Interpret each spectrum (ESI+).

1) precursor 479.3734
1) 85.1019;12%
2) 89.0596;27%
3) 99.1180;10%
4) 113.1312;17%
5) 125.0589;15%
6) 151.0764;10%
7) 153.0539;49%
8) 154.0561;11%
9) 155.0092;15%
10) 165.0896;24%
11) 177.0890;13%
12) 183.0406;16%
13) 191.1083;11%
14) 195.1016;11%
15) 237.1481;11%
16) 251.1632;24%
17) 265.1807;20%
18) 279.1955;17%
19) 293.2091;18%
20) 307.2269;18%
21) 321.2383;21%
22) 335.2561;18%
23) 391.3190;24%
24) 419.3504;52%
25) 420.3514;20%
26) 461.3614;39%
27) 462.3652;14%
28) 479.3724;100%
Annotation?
Ion C29H51O5+, likely [M+H]+ of C29H50O5; structure open. Estimated probability 0.90. tR 694 s.
Peak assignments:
- 479.3724: C29H51O5+ precursor
- 461.3614: C29H49O4+ (loss of H2O)
- 419.3504: C27H47O3+ (loss of C2H4O2)
- 391.3190: C25H43O3+ (loss of C4H8O2)
- 335.2561: C21H35O3+
- 307.2269: C19H31O3+
- 293.2091: C18H29O3+
- 279.1955: C17H27O3+
- 251.1632: C15H23O3+
- 237.1481: C14H21O3+
- 195.1016: C11H15O3+
- 177.0890: C11H13O2+
- 165.0896: C10H13O2+
- 153.0539: C8H9O3+
- 125.0589: C7H9O2+
- 113.1312: C8H17+

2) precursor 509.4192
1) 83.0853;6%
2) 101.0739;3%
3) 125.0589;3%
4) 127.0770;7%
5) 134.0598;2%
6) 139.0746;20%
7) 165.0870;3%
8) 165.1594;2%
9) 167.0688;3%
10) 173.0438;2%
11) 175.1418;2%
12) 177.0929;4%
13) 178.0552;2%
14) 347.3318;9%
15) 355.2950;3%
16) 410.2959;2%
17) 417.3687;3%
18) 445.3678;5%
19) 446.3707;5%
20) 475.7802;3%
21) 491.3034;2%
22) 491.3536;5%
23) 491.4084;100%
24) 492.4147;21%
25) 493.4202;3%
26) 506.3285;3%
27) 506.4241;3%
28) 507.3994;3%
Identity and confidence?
Ion C31H57O5+, likely [M+H]+ of C31H56O5; structure open. Estimated probability 0.74. tR 694 s.
Peak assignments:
- 491.4084: C31H55O4+ (loss of H2O)
- 445.3678: C29H49O3+ (loss of C2H8O2)
- 139.0746: C8H11O2+
- 83.0853: C6H11+

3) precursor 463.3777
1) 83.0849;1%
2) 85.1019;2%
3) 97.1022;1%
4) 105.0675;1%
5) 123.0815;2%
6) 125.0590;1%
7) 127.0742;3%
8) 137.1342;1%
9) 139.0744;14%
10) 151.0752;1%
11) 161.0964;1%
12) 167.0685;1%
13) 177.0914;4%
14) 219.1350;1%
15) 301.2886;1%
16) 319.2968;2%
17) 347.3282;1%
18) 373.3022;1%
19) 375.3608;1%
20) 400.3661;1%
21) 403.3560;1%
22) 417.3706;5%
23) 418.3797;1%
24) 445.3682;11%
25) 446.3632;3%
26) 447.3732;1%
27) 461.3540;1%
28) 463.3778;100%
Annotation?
The ion is C29H51O4+. Estimated probability 0.99. tR 698 s.
Peak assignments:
- 463.3778: C29H51O4+ precursor
- 445.3682: C29H49O3+ (loss of H2O)
- 417.3706: C28H49O2+ (loss of CH2O2)
- 403.3560: C27H47O2+ (loss of C2H4O2)
- 375.3608: C26H47O+ (loss of C3H4O3)
- 347.3282: C24H43O+
- 319.2968: C22H39O+
- 301.2886: C22H37+
- 167.0685: C9H11O3+
- 151.0752: C9H11O2+
- 139.0744: C8H11O2+
- 127.0742: C7H11O2+
- 125.0590: C7H9O2+
- 83.0849: C6H11+

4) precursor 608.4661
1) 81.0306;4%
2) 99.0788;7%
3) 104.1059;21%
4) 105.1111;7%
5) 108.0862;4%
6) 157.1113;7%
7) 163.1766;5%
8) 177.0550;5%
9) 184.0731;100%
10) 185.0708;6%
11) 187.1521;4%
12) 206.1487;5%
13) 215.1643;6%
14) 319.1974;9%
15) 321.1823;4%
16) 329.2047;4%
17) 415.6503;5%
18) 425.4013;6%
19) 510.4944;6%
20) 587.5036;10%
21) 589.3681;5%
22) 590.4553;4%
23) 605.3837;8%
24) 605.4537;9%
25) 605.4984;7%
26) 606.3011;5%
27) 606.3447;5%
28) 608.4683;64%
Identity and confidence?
Level 3: LPC 24:0 | C32H66NO7P | [M+H]+. tR 701 s.
Peak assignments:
- 608.4683: C32H67NO7P+ precursor
- 590.4553: C32H65NO6P+ (loss of H2O)
- 215.1643: C12H23O3+
- 184.0731: C5H15NO4P+
- 104.1059: C5H14NO+

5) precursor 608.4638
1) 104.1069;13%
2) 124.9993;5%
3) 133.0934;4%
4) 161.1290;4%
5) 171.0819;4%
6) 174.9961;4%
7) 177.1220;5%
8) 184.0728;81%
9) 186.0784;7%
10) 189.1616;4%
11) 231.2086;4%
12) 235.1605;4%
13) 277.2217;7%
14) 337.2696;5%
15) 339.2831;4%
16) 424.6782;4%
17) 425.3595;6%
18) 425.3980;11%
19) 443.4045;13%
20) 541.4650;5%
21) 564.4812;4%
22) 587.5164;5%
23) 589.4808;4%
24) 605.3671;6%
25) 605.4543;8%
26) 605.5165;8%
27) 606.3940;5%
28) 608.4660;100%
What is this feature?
[M+H]+ of LPC 24:0, C32H66NO7P (rule-based lipid annotation). tR 703 s.
Peak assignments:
- 608.4660: C32H67NO7P+ precursor
- 443.4045: C27H55O4+
- 425.3980: C27H53O3+
- 425.3595: C26H49O4+
- 231.2086: C17H27+
- 189.1616: C14H21+
- 184.0728: C5H15NO4P+
- 124.9993: C2H6O4P+
- 104.1069: C5H14NO+

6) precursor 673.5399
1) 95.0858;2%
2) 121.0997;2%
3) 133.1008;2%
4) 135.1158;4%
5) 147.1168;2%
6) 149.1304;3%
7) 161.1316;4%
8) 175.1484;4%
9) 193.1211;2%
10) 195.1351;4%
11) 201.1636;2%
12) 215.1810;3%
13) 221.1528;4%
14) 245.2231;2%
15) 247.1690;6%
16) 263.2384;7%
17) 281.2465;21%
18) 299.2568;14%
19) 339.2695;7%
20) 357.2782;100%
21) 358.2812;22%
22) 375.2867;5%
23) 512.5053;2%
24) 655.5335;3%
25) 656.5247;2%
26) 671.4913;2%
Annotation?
The ion is C42H73O6+. Likely class: Steroids and steroid derivatives. Estimated probability 0.99. tR 711 s.
Peak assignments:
- 375.2867: C24H39O3+
- 357.2782: C24H37O2+
- 299.2568: C18H35O3+
- 281.2465: C18H33O2+
- 247.1690: C16H23O2+
- 221.1528: C14H21O2+
- 175.1484: C13H19+

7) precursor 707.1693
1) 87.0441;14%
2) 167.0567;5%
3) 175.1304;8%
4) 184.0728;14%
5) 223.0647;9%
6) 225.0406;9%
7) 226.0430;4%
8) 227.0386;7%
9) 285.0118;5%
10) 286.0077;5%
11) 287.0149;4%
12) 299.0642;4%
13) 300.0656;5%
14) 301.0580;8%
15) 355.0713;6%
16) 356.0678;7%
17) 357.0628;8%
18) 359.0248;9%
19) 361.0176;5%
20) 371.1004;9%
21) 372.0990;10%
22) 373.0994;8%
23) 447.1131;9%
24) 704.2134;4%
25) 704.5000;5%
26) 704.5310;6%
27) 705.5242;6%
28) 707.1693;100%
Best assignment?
No annotation. tR 714 s.

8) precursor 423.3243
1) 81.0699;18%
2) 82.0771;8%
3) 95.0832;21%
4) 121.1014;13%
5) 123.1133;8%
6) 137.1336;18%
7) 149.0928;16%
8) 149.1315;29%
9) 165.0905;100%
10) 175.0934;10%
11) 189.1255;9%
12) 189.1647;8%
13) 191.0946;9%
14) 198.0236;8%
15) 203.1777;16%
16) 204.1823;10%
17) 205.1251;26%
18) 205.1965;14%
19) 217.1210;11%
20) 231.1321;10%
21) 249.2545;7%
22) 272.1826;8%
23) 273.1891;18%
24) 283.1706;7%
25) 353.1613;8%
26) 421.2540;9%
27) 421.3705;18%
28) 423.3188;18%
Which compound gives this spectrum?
The ion is C29H43O2+. Likely class: Prenol lipids. Estimated probability 0.97. tR 719 s.
Structure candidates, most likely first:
- Vatiquinone, CC(C)=CCCC(C)=CCCC(C)=CCCC(C)(O)CCC1=C(C)C(=O)C(C)=C(C)C1=O as [M+H-H2O]+: 0.30
- CC(C)=CCCC(C)=CC=CC(C)=CCCC1(C)CCc2c(C)c(O)c(C)c(C)c2O1 as [M+H]+: 0.14
- not listed: 0.56
Peak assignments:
- 217.1210: C14H17O2+
- 203.1777: C15H23+
- 189.1255: C13H17O+
- 165.0905: C10H13O2+
- 149.1315: C11H17+
- 121.1014: C9H13+
- 81.0699: C6H9+

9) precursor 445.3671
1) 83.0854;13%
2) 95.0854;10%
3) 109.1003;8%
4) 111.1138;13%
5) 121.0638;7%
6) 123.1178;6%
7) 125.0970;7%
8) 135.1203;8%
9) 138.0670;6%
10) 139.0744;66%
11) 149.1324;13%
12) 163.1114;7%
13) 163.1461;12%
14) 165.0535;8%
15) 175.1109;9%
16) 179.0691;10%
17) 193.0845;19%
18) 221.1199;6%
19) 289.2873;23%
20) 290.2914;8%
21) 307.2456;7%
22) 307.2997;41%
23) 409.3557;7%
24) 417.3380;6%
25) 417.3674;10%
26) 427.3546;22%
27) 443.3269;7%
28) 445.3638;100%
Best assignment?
The ion is C29H49O3+. Estimated probability 0.94. tR 725 s.
Peak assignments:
- 445.3638: C29H49O3+ precursor
- 427.3546: C29H47O2+ (loss of H2O)
- 307.2997: C21H39O+
- 289.2873: C21H37+
- 193.0845: C11H13O3+
- 179.0691: C10H11O3+
- 175.1109: C12H15O+
- 165.0535: C9H9O3+
- 163.1114: C11H15O+
- 149.1324: C11H17+
- 139.0744: C8H11O2+
- 121.0638: C8H9O+
- 109.1003: C8H13+
- 95.0854: C7H11+
- 83.0854: C6H11+

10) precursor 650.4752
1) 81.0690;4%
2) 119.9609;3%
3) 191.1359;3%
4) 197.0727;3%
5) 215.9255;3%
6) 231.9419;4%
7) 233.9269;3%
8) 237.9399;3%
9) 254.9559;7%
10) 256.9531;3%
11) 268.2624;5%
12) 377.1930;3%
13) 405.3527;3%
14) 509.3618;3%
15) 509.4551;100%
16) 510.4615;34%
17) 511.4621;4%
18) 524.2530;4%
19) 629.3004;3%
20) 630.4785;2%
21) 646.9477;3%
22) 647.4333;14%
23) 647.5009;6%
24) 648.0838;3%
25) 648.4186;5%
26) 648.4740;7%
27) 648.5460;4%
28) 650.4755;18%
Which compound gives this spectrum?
Level 3: PE 29:0 | C34H68NO8P | [M+H]+. tR 730 s.
Peak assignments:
- 650.4755: C34H69NO8P+ precursor
- 509.4551: C32H61O4+
- 268.2624: C17H34NO+
- 81.0690: C6H9+

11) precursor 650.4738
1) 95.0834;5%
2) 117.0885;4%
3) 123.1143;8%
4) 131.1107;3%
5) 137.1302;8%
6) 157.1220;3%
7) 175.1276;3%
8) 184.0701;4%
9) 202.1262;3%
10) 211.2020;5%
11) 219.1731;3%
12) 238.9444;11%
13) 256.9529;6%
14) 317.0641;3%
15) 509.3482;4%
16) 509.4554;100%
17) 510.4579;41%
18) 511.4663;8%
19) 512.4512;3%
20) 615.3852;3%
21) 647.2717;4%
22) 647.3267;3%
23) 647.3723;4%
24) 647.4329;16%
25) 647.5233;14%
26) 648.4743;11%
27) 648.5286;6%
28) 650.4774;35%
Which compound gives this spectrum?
Lipid: PE 29:0 (C34H68NO8P, [M+H]+). tR 731 s.
Peak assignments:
- 650.4774: C34H69NO8P+ precursor
- 511.4663: C32H63O4+
- 509.4554: C32H61O4+

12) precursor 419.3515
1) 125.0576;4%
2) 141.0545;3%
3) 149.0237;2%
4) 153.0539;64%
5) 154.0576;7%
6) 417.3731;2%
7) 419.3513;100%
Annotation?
Ion C27H47O3+, likely [M+H]+ of C27H46O3; structure open. Estimated probability 0.91. tR 736 s.
Structure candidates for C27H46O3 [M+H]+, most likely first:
- CCCCCCCCCCCCCCCCCCCCC1=CC(=O)C=C(OC)C1=O (in silico): 0.08
- COc1c(O)cc(O)cc1CCC(C)CCCC(C)CCCC(C)CCC=C(C)C: 0.04
- not listed: 0.88
Peak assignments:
- 419.3513: C27H47O3+ precursor
- 153.0539: C8H9O3+
- 141.0545: C7H9O3+

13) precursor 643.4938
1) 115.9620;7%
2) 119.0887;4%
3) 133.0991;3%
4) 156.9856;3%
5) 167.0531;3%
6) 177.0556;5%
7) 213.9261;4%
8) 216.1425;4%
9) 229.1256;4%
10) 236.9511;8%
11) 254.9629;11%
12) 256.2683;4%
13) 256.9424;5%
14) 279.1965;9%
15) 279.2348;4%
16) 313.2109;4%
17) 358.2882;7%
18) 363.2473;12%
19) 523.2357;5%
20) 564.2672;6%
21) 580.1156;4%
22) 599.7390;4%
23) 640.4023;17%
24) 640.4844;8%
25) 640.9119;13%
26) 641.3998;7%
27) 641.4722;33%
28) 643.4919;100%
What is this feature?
Not annotated. tR 737 s.

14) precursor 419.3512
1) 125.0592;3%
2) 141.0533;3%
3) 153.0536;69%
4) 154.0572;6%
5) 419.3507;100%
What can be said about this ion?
Ion C27H47O3+, likely [M+H]+ of C27H46O3; structure open. Estimated probability 0.91. tR 737 s.
Structure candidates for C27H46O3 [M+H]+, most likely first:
- CCCCCCCCCCCCCCCCCCCCC1=CC(=O)C=C(OC)C1=O (in silico): 0.08
- COc1c(O)cc(O)cc1CCC(C)CCCC(C)CCCC(C)CCC=C(C)C: 0.04
- not listed: 0.88
Peak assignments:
- 419.3507: C27H47O3+ precursor
- 153.0536: C8H9O3+
- 125.0592: C7H9O2+

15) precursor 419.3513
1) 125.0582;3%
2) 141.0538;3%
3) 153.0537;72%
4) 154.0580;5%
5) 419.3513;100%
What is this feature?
Ion C27H47O3+, likely [M+H]+ of C27H46O3; structure open. Estimated probability 0.91. tR 738 s.
Structure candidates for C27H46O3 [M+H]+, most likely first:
- CCCCCCCCCCCCCCCCCCCCC1=CC(=O)C=C(OC)C1=O (in silico): 0.08
- COc1c(O)cc(O)cc1CCC(C)CCCC(C)CCCC(C)CCC=C(C)C: 0.04
- not listed: 0.88
Peak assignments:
- 419.3513: C27H47O3+ precursor
- 153.0537: C8H9O3+
- 141.0538: C7H9O3+
- 125.0582: C7H9O2+

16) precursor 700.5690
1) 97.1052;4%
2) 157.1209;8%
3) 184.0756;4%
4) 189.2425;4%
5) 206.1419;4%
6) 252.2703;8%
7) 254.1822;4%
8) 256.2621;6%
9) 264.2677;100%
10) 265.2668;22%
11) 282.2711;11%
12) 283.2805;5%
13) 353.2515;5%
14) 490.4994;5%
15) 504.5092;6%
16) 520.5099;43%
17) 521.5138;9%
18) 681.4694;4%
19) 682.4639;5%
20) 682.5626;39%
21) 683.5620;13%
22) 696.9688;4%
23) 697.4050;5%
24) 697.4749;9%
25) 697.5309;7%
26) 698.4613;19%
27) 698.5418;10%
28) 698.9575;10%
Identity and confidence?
hexosylceramide; HexCer 18:1;O2/16:0; C40H77NO8; [M+H]+. tR 743 s.
Peak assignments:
- 682.5626: C40H76NO7+ (loss of H2O)
- 504.5092: C34H66NO+
- 353.2515: C17H37O7+
- 264.2677: C18H34N+
- 256.2621: C16H34NO+
- 157.1209: C9H17O2+

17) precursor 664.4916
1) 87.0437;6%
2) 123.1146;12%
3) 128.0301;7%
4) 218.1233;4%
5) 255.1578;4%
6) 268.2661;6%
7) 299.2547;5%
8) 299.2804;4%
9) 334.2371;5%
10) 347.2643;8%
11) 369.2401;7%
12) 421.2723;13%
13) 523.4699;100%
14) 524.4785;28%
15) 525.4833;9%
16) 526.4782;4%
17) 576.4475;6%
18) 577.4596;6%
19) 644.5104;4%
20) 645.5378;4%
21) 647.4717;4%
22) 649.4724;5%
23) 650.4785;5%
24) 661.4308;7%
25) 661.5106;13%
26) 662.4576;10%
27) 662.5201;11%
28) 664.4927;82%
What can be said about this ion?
[M+H]+ of PE 30:0, C35H70NO8P (rule-based lipid annotation). Sum composition; the individual chains are not resolved. tR 761 s.
Peak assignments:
- 664.4927: C35H71NO8P+ precursor
- 526.4782: C32H64NO4+
- 523.4699: C33H63O4+
- 369.2401: C17H38O6P+
- 334.2371: C20H32NO3+
- 299.2547: C18H35O3+
- 255.1578: C14H23O4+
- 87.0437: C4H7O2+

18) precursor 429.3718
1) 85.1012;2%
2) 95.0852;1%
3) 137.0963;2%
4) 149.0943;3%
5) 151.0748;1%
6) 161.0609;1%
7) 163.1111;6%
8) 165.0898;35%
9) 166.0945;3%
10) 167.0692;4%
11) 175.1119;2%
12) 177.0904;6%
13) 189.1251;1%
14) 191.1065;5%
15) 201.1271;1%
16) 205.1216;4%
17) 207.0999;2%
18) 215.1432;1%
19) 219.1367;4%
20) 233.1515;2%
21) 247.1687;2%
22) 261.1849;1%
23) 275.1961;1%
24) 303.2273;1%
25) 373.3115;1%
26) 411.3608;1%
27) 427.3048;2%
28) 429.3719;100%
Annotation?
The ion is C29H49O2+. Likely class: Prenol lipids. Estimated probability 0.99. tR 766 s.
Peak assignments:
- 429.3719: C29H49O2+ precursor
- 247.1687: C16H23O2+
- 233.1515: C15H21O2+
- 219.1367: C14H19O2+
- 205.1216: C13H17O2+
- 191.1065: C12H15O2+
- 177.0904: C11H13O2+
- 175.1119: C12H15O+
- 165.0898: C10H13O2+
- 163.1111: C11H15O+
- 137.0963: C9H13O+
- 85.1012: C6H13+

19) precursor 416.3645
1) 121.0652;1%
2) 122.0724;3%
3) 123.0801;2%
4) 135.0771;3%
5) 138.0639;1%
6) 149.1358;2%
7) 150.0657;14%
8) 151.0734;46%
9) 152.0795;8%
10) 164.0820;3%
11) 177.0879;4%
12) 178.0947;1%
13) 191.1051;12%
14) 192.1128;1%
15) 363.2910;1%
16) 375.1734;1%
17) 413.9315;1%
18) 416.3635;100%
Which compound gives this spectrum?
No confident match or formula. tR 783 s.

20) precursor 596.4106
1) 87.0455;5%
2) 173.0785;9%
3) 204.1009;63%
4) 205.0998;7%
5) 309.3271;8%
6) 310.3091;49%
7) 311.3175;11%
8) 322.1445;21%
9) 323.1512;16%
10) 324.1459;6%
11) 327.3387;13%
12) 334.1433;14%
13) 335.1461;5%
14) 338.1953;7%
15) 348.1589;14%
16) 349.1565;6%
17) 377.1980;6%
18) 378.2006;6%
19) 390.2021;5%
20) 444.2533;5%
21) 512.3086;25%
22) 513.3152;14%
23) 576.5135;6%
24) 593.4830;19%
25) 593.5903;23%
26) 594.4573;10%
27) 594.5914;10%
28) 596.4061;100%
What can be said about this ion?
Not annotated. tR 785 s.

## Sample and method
Organism: Mus musculus
Instrument: maXis
Sample: material: feces
Data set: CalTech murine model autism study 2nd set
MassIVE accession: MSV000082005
